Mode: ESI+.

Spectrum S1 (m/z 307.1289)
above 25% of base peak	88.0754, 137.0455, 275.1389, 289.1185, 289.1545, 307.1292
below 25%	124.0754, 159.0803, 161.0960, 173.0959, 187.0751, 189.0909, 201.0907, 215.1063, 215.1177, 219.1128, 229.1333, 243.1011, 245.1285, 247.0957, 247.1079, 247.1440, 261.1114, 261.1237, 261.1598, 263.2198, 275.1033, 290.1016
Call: Ion formula C15H19N2O5+; adduct and structure open. Confidence 0.99. Retention 3.3 min.
Peak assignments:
  88.0754 C4H10NO+
  124.0754 C7H10NO+
  159.0803 C11H11O+
  161.0960 C11H13O+
  173.0959 C12H13O+
  187.0751 C12H11O2+
  189.0909 C12H13O2+
  201.0907 C13H13O2+
  215.1063 C14H15O2+ loss of CH4N2O3
  215.1177 C13H15N2O+ loss of C2H4O4
  219.1128 C12H15N2O2+ loss of C3H4O3
  229.1333 C14H17N2O+ loss of CH2O4
  245.1285 C14H17N2O2+ loss of CH2O3
  247.0957 C14H15O4+ loss of CH4N2O
  247.1079 C13H15N2O3+ loss of C2H4O2
  261.1237 C14H17N2O3+ loss of CH2O2
  289.1185 C15H17N2O4+ loss of H2O
  290.1016 C15H16NO5+ loss of NH3
  307.1292 precursor

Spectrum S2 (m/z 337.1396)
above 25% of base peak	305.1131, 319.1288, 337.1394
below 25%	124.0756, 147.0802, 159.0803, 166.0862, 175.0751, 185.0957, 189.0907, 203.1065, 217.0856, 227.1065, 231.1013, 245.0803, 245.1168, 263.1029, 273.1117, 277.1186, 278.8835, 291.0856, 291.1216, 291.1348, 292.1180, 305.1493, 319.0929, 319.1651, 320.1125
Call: Ion formula C16H21N2O6+; adduct and structure open. Confidence 0.97. Retention 3.3 min.
Peak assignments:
  124.0756 C7H10NO+
  147.0802 C10H11O+
  159.0803 C11H11O+
  166.0862 C9H12NO2+
  175.0751 C11H11O2+
  185.0957 C13H13O+
  189.0907 C12H13O2+
  203.1065 C13H15O2+
  217.0856 C13H13O3+
  227.1065 C15H15O2+
  231.1013 C14H15O3+
  245.0803 C14H13O4+ loss of C2H8N2O2
  245.1168 C15H17O3+ loss of CH4N2O3
  263.1029 C13H15N2O4+ loss of C3H6O2
  277.1186 C14H17N2O4+ loss of C2H4O2
  291.0856 C15H15O6+ loss of CH6N2
  292.1180 C15H18NO5+ loss of CH3NO
  305.1131 C15H17N2O5+ loss of CH4O
  319.1288 C16H19N2O5+ loss of H2O
  320.1125 C16H18NO6+ loss of NH3
  337.1394 precursor

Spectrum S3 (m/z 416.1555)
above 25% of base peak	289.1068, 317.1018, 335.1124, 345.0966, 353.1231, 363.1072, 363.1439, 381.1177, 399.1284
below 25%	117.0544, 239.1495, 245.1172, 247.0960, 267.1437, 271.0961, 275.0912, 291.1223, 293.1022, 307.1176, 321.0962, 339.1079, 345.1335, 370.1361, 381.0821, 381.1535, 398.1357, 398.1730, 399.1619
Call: Ion C18H26NO10+, likely [M+NH4]+ of C18H22O10; structure open. Confidence 0.97. Retention 3.2 min.
Peak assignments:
  117.0544 C5H9O3+
  245.1172 C15H17O3+
  247.0960 C14H15O4+
  271.0961 C16H15O4+
  275.0912 C15H15O5+
  289.1068 C16H17O5+
  291.1223 C16H19O5+
  293.1022 C15H17O6+
  307.1176 C16H19O6+
  317.1018 C17H17O6+ loss of CH9NO4
  321.0962 C16H17O7+ loss of C2H9NO3
  335.1124 C17H19O7+ loss of CH7NO3
  345.0966 C18H17O7+ loss of H9NO3
  353.1231 C17H21O8+ loss of CH5NO2
  363.1072 C18H19O8+ loss of 2 H2O + NH3
  381.1177 C18H21O9+ loss of H2O + NH3
  399.1284 C18H23O10+ loss of NH3

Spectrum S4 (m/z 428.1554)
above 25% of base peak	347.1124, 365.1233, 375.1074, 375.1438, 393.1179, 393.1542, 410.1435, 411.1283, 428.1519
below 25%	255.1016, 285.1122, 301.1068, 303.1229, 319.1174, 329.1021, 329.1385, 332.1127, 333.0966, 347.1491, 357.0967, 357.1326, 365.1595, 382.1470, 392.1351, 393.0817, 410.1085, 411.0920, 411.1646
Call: Ion formula C19H26NO10+; adduct and structure open. Confidence 0.98. Retention 3.3 min.
Peak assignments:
  255.1016 C16H15O3+
  285.1122 C17H17O4+
  301.1068 C17H17O5+
  303.1229 C17H19O5+
  319.1174 C17H19O6+
  329.1021 C18H17O6+ loss of CH9NO4
  332.1127 C17H18NO6+ loss of C2H8O4
  333.0966 C17H17O7+ loss of C2H9NO3
  347.1124 C18H19O7+ loss of CH7NO3
  357.0967 C19H17O7+ loss of H9NO3
  365.1233 C18H21O8+ loss of CH5NO2
  375.1074 C19H19O8+ loss of 2 H2O + NH3
  393.1179 C19H21O9+ loss of H2O + NH3
  410.1435 C19H24NO9+ loss of H2O
  411.1283 C19H23O10+ loss of NH3
  428.1519 precursor

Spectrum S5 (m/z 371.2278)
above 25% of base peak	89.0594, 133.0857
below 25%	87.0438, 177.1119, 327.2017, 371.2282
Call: Ion formula C16H35O9+; adduct and structure open. Class: Organooxygen compounds. Confidence 0.99. Retention 3.2 min.
Peak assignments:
  89.0594 C4H9O2+
  133.0857 C6H13O3+
  177.1119 C8H17O4+
  371.2282 precursor

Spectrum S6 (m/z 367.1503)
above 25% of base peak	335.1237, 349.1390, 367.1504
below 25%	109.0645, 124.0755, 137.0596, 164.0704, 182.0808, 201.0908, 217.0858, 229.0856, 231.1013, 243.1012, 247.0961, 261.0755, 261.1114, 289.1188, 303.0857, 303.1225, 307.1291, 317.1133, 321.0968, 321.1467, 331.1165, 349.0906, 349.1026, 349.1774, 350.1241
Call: Best ion formula, uncertain: C17H23N2O7+. Confidence 0.88. Retention 3.2 min.
Peak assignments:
  109.0645 C7H9O+
  124.0755 C7H10NO+
  137.0596 C8H9O2+
  164.0704 C9H10NO2+
  182.0808 C9H12NO3+
  201.0908 C13H13O2+
  217.0858 C13H13O3+
  229.0856 C14H13O3+
  231.1013 C14H15O3+
  243.1012 C15H15O3+
  247.0961 C14H15O4+
  261.0755 C14H13O5+
  261.1114 C15H17O4+
  303.0857 C16H15O6+ loss of CH8N2O
  307.1291 C15H19N2O5+ loss of C2H4O2
  317.1133 C16H17N2O5+ loss of CH6O2
  321.0968 C16H17O7+ loss of CH6N2
  335.1237 C16H19N2O6+ loss of CH4O
  349.1390 C17H21N2O6+ loss of H2O
  367.1504 precursor

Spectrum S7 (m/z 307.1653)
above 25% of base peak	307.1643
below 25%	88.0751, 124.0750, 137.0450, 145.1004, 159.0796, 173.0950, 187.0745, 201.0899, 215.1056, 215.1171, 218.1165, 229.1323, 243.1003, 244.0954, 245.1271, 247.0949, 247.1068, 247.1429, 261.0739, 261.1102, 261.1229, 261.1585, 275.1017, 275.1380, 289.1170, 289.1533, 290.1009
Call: Ion formula C16H23N2O4+; adduct and structure open. Confidence 0.99. Retention 3.3 min.
Peak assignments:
  88.0751 C4H10NO+
  124.0750 C7H10NO+
  145.1004 C11H13+
  159.0796 C11H11O+
  173.0950 C12H13O+
  187.0745 C12H11O2+
  201.0899 C13H13O2+
  215.1056 C14H15O2+ loss of C2H8N2O2
  215.1171 C13H15N2O+ loss of C3H8O3
  218.1165 C13H16NO2+ loss of C3H7NO2
  229.1323 C14H17N2O+ loss of C2H6O3
  243.1003 C15H15O3+ loss of CH8N2O
  244.0954 C14H14NO3+ loss of C2H9NO
  245.1271 C14H17N2O2+ loss of C2H6O2
  247.1068 C13H15N2O3+ loss of C3H8O
  247.1429 C14H19N2O2+ loss of C2H4O2
  261.1229 C14H17N2O3+ loss of C2H6O
  261.1585 C15H21N2O2+ loss of CH2O2
  275.1380 C15H19N2O3+ loss of CH4O
  289.1533 C16H21N2O3+ loss of H2O
  307.1643 precursor

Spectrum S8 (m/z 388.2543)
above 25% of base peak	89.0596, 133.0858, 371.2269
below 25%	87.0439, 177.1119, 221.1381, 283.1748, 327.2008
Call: [M+NH4]+ of C16H34O9: Octaethylene glycol, OCCOCCOCCOCCOCCOCCOCCOCCO. Class: Organooxygen compounds. Confidence 0.92. Retention 3.2 min.
Possible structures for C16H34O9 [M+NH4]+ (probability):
  Octaethylene glycol, OCCOCCOCCOCCOCCOCCOCCOCCO: 92%
  not listed: 8%
Peak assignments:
  89.0596 C4H9O2+ (*CCOCCO)
  133.0858 C6H13O3+ (*CCOCCOCCO)
  177.1119 C8H17O4+ (*CCOCCOCCOCCO)
  283.1748 C12H27O7+ (*OCCOCCOCCOCCOCCOCCO)
  371.2269 C16H35O9+ loss of NH3

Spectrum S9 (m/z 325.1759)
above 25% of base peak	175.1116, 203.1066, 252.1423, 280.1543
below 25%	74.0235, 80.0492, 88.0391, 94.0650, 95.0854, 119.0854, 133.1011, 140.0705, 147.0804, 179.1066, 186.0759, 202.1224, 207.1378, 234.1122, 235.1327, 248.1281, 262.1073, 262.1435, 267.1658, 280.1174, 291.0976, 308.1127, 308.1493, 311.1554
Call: Best ion formula, uncertain: C16H25N2O5+. Confidence 0.52. Retention 3.2 min.
Peak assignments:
  74.0235 C2H4NO2+
  80.0492 C5H6N+
  88.0391 C3H6NO2+
  94.0650 C6H8N+
  95.0854 C7H11+
  119.0854 C9H11+
  133.1011 C10H13+
  140.0705 C7H10NO2+
  147.0804 C10H11O+
  175.1116 C12H15O+
  179.1066 C11H15O2+
  186.0759 C8H12NO4+
  202.1224 C13H16NO+
  203.1066 C13H15O2+
  207.1378 C13H19O2+
  234.1122 C13H16NO3+ loss of C3H9NO2
  235.1327 C14H19O3+ loss of C2H6N2O2
  248.1281 C14H18NO3+ loss of C2H7NO2
  262.1073 C14H16NO4+ loss of C2H9NO
  262.1435 C15H20NO3+ loss of CH5NO2
  280.1174 C14H18NO5+ loss of C2H7N
  280.1543 C15H22NO4+ loss of CH3NO
  308.1493 C16H22NO5+ loss of NH3

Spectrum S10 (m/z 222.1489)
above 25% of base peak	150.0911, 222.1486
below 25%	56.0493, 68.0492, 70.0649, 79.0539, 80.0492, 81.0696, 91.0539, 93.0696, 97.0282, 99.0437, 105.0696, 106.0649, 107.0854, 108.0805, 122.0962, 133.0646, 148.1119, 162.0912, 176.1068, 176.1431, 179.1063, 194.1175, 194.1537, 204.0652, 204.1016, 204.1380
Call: Ion formula C13H20NO2+; adduct and structure open. Confidence 1.00. Retention 3.1 min.
Peak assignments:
  56.0493 C3H6N+
  68.0492 C4H6N+
  70.0649 C4H8N+
  79.0539 C6H7+
  80.0492 C5H6N+
  81.0696 C6H9+
  91.0539 C7H7+
  93.0696 C7H9+
  97.0282 C5H5O2+
  99.0437 C5H7O2+
  105.0696 C8H9+
  106.0649 C7H8N+
  107.0854 C8H11+
  108.0805 C7H10N+
  122.0962 C8H12N+
  133.0646 C9H9O+ loss of C4H11NO
  148.1119 C10H14N+ loss of C3H6O2
  150.0911 C9H12NO+ loss of C4H8O
  162.0912 C10H12NO+ loss of C3H8O
  176.1068 C11H14NO+ loss of C2H6O
  176.1431 C12H18N+ loss of CH2O2
  179.1063 C11H15O2+ loss of C2H5N
  194.1175 C11H16NO2+ loss of C2H4
  194.1537 C12H20NO+ loss of CO
  204.1380 C13H18NO+ loss of H2O
  222.1486 precursor

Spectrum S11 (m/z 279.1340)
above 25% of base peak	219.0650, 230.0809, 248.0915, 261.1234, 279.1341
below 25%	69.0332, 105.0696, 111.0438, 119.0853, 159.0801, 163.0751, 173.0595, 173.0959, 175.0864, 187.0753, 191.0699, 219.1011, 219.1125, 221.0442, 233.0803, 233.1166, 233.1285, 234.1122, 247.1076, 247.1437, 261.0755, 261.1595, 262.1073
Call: Best ion formula, uncertain: C14H19N2O4+. Confidence 0.83. Retention 3.2 min.
Peak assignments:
  69.0332 C4H5O+
  105.0696 C8H9+
  111.0438 C6H7O2+
  119.0853 C9H11+
  159.0801 C11H11O+
  163.0751 C10H11O2+
  173.0595 C11H9O2+
  173.0959 C12H13O+
  175.0864 C10H11N2O+
  187.0753 C12H11O2+ loss of C2H8N2O2
  191.0699 C11H11O3+ loss of C3H8N2O
  219.0650 C12H11O4+ loss of C2H8N2
  219.1011 C13H15O3+ loss of CH4N2O
  219.1125 C12H15N2O2+ loss of C2H4O2
  230.0809 C13H12NO3+ loss of CH7NO
  233.0803 C13H13O4+ loss of CH6N2
  233.1285 C13H17N2O2+ loss of CH2O2
  234.1122 C13H16NO3+ loss of CH3NO
  247.1076 C13H15N2O3+ loss of CH4O
  248.0915 C13H14NO4+ loss of CH5N
  261.1234 C14H17N2O3+ loss of H2O
  262.1073 C14H16NO4+ loss of NH3
  279.1341 precursor

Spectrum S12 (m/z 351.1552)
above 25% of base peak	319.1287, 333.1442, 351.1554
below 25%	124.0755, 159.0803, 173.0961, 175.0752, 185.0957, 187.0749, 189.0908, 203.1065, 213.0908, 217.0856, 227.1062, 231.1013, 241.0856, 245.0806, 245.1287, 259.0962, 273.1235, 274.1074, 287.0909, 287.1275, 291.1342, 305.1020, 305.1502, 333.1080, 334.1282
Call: Ion formula C17H23N2O6+; adduct and structure open. Confidence 1.00. Retention 3.3 min.
Peak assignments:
  124.0755 C7H10NO+
  159.0803 C11H11O+
  173.0961 C12H13O+
  175.0752 C11H11O2+
  185.0957 C13H13O+
  187.0749 C12H11O2+
  189.0908 C12H13O2+
  203.1065 C13H15O2+
  213.0908 C14H13O2+
  217.0856 C13H13O3+
  227.1062 C15H15O2+
  231.1013 C14H15O3+
  241.0856 C15H13O3+
  245.0806 C14H13O4+
  245.1287 C14H17N2O2+
  259.0962 C15H15O4+ loss of C2H8N2O2
  273.1235 C15H17N2O3+ loss of C2H6O3
  274.1074 C15H16NO4+ loss of C2H7NO2
  287.0909 C16H15O5+ loss of CH8N2O
  291.1342 C15H19N2O4+ loss of C2H4O2
  305.1020 C16H17O6+ loss of CH6N2
  319.1287 C16H19N2O5+ loss of CH4O
  333.1442 C17H21N2O5+ loss of H2O
  334.1282 C17H20NO6+ loss of NH3
  351.1554 precursor

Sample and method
Acquired on: Orbitrap Fusion Lumos
Run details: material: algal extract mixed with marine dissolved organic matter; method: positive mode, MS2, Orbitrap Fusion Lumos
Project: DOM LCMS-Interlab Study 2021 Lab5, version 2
